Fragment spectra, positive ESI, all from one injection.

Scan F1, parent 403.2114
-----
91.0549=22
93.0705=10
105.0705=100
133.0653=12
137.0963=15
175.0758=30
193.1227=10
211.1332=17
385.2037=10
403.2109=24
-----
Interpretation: The ion is C23H31O6+. It comes off at 186 s.

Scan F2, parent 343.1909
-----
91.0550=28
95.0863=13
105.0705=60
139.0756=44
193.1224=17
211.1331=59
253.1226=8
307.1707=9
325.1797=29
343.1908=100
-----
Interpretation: The ion is C21H27O4+. It comes off at 186 s.

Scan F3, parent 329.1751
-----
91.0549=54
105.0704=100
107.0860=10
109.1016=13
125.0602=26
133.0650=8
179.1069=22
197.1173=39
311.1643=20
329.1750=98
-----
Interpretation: The ion is C20H25O4+. It comes off at 186 s.

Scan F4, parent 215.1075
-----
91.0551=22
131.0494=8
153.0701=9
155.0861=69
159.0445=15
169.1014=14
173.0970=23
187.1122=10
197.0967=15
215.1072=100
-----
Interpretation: The ion is C14H15O2+. It comes off at 187 s.

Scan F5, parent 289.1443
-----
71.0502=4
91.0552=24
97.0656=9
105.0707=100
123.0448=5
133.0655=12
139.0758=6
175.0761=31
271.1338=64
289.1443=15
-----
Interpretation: C17H21O4+; most likely C17H20O4 as [M+H]+. No structure assigned. It comes off at 189 s.

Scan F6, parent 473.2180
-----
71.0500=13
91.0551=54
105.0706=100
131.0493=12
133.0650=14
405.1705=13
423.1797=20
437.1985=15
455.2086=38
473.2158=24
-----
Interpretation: The ion is C26H33O8+. It comes off at 189 s.

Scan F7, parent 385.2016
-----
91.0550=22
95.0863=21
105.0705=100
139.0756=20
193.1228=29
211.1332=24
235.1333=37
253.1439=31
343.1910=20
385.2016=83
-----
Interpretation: Best ion formula, uncertain: C23H29O5+. It comes off at 189 s.

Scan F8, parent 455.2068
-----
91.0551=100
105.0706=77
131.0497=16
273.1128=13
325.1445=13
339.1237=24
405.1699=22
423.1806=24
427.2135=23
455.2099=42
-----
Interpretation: The ion is C26H31O7+. Possibly an in-source product of F6. It comes off at 190 s.

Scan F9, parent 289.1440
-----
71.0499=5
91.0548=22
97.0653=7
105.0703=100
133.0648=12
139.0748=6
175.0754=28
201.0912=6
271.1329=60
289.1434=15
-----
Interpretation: C17H21O4+; most likely C17H20O4 as [M+H]+. No structure assigned. It comes off at 191 s.

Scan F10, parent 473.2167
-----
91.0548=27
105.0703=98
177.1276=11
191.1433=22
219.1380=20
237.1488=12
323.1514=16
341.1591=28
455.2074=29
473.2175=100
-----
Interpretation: The ion is C26H33O8+. It comes off at 192 s.

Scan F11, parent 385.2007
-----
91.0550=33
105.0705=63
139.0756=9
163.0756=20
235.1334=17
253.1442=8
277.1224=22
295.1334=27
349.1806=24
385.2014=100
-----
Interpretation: Best ion formula, uncertain: C23H29O5+. It comes off at 192 s.

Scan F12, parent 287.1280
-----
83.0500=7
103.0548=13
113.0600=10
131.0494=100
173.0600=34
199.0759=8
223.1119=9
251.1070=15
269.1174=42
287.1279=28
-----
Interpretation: The ion is C17H19O4+. It comes off at 192 s.

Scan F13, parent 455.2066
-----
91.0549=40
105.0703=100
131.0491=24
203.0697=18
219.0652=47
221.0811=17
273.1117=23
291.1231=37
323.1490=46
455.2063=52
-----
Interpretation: The ion is C26H31O7+. It comes off at 192 s.

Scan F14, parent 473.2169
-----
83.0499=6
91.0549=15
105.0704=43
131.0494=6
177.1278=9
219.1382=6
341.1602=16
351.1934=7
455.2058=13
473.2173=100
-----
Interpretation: The ion is C26H33O8+. It comes off at 194 s.

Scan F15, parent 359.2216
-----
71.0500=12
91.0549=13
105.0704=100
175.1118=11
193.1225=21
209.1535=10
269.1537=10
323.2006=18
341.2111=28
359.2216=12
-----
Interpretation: The ion is C22H31O4+. It comes off at 194 s.

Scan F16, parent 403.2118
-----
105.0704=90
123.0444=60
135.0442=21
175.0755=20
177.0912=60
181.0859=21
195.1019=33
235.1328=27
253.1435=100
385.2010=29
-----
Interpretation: The ion is C23H31O6+. It comes off at 195 s.

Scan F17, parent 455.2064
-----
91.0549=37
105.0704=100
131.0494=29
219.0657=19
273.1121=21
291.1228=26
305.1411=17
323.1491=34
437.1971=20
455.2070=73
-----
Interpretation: The ion is C26H31O7+. It comes off at 195 s.

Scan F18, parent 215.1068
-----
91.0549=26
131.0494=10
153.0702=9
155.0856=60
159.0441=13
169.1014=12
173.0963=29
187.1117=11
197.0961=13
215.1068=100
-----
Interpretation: The ion is C14H15O2+. It comes off at 195 s.

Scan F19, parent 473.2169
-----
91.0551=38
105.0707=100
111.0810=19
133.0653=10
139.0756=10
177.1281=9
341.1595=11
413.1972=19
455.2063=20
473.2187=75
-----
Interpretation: The ion is C26H33O8+. It comes off at 196 s.

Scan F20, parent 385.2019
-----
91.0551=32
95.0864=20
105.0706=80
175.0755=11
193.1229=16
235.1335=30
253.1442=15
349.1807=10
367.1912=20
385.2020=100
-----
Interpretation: Best ion formula, uncertain: C23H29O5+. It comes off at 197 s.

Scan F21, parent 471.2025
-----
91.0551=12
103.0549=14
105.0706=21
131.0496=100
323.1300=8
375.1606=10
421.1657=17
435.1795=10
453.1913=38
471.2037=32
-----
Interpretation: The ion is C26H31O8+. It comes off at 198 s.

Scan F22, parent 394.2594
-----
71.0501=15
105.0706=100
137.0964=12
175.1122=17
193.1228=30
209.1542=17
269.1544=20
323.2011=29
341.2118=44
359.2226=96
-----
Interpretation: C22H36NO5+; most likely C22H32O5 as [M+NH4]+. No structure assigned. It comes off at 198 s.

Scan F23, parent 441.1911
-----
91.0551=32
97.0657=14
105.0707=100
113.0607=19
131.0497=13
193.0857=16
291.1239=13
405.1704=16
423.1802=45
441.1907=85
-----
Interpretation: The ion is C25H29O7+. It comes off at 198 s.

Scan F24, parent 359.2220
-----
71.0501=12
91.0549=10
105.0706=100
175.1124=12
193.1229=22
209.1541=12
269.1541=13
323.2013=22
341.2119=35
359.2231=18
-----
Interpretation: The ion is C22H31O4+. It comes off at 198 s.

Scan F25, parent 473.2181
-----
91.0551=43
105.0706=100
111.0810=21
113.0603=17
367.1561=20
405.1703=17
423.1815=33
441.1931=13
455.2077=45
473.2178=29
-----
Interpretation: The ion is C26H33O8+. It comes off at 199 s.

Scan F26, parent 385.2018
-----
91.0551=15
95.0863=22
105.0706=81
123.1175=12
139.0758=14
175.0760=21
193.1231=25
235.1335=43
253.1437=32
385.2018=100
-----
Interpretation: Best ion formula, uncertain: C23H29O5+. It comes off at 199 s.

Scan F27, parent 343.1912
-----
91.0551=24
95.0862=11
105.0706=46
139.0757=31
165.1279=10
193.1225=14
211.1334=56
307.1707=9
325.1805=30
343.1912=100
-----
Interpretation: The ion is C21H27O4+. It comes off at 200 s.

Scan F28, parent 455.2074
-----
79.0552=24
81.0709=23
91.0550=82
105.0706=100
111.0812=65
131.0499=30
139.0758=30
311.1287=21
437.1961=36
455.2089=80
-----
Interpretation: The ion is C26H31O7+. It comes off at 200 s.

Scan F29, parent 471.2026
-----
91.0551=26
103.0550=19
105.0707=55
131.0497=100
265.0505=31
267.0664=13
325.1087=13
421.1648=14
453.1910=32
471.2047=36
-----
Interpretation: The ion is C26H31O8+. It comes off at 200 s.

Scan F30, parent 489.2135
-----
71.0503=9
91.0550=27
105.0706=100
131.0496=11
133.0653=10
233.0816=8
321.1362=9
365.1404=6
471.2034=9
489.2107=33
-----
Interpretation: The ion is C26H33O9+. It comes off at 200 s.

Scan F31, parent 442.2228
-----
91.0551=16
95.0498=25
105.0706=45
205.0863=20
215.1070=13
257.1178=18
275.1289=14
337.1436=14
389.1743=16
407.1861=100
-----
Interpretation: C25H32NO6+; most likely C25H28O6 as [M+NH4]+. No structure assigned. It comes off at 201 s.

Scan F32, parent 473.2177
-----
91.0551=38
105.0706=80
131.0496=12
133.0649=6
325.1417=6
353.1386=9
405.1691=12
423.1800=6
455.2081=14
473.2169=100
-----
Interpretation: The ion is C26H33O8+. It comes off at 201 s.

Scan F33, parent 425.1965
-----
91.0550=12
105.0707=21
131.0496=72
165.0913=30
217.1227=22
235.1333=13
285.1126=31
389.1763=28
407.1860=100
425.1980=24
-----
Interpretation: The ion is C25H29O6+. It comes off at 201 s.

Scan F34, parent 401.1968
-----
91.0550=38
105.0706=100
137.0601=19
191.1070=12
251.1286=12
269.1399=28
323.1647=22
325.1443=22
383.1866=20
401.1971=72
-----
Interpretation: The ion is C23H29O6+. It comes off at 201 s.

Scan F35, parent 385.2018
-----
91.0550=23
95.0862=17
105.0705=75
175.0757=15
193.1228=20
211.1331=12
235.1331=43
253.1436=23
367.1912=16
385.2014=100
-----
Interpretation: Best ion formula, uncertain: C23H29O5+. It comes off at 201 s.

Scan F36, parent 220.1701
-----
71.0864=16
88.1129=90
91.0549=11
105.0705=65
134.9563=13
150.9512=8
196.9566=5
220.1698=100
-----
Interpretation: C14H22NO+; most likely C14H21NO as [M+H]+. No structure assigned. It comes off at 202 s.

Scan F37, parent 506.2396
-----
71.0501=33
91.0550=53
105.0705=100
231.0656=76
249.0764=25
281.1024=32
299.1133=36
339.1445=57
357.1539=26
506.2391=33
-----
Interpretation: C26H36NO9+; most likely C26H32O9 as [M+NH4]+. No structure assigned. It comes off at 202 s.

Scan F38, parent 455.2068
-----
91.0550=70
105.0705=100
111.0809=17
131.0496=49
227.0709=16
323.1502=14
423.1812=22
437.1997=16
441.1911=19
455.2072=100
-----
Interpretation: The ion is C26H31O7+. It comes off at 202 s.

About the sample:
Species: Secamone ligustrifolia
Instrument: Q Exactive
Method: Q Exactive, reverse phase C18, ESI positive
Material: leaves
Extract: ethyl acetate (100%)
Study: sdiv ecometabolomics toydataset
